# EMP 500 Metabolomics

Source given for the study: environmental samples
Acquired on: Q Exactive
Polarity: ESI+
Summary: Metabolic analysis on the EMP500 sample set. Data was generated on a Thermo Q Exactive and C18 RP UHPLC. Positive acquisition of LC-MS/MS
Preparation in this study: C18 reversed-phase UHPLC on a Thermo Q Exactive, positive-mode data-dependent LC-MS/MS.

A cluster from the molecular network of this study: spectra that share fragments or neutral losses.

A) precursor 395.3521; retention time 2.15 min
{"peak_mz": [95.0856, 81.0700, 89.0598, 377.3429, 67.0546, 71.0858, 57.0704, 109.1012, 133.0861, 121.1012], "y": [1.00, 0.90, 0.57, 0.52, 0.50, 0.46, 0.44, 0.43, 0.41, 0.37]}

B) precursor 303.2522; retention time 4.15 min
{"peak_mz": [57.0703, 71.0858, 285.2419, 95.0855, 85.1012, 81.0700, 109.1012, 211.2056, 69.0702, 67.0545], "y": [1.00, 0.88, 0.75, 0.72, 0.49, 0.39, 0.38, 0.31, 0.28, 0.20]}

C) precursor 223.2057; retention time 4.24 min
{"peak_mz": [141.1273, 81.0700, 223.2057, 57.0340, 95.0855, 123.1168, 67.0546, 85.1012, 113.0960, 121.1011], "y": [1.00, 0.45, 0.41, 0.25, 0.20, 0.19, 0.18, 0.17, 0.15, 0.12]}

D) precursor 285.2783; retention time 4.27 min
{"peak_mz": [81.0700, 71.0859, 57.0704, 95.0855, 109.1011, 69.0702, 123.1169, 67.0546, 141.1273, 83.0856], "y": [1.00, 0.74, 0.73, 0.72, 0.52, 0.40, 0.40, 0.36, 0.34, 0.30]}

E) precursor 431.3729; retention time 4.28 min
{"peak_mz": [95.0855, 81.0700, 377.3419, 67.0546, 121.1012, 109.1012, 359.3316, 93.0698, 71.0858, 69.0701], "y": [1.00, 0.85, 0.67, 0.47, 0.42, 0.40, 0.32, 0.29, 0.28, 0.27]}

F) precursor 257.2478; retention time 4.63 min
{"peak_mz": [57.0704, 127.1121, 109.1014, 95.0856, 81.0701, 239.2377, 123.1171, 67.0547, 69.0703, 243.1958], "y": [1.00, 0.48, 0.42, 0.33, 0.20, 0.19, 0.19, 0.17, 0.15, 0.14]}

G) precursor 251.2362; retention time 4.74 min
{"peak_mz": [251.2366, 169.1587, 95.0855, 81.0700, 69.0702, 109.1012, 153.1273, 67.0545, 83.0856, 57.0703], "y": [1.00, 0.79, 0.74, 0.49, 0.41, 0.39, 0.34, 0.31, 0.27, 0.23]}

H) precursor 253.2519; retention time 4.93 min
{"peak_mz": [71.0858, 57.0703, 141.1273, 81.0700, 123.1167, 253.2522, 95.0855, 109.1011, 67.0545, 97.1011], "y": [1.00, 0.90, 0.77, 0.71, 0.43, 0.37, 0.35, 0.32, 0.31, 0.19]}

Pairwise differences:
B vs H: delta m/z 50.0003, +H2O3
D vs H: delta m/z 32.0264, +CH4O
H vs C: delta m/z 30.0462, +C2H6
D vs F: delta m/z 28.0305, +C2H4
A vs D: delta m/z 110.0738, +C7H10O
G vs C: delta m/z 28.0306, +C2H4
E vs A: delta m/z 36.0208, +H4O2

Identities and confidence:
B: Lipid MG 14:0 (C17H34O4, [M+H]+), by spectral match. Branching and the place of the chain on the backbone are not determined. Compound class: monoacylglycerol.
H: Assigned ions: 141.1273 C9H17O+, 123.1167 C9H15+, 95.0855 C7H11+, 81.0700 C6H9+, 71.0858 C5H11+, 57.0703 C4H9+. The ion is C17H33O+. Likely class: Fatty Acyls. (p = 1.00)
D: Likely formula C18H36O2 ([M+H]+, ion C18H37O2+).
C: The ion is C15H27O+. (p = 1.00)
F: Likely formula C16H32O2 ([M+H]+, ion C16H33O2+).
A: The ion is C25H47O3+.
G: Likely formula C17H30O ([M+H]+, ion C17H31O+). Likely class: Organooxygen compounds.
E: Best formula C25H50O5 as [M+H]+; not identified further.
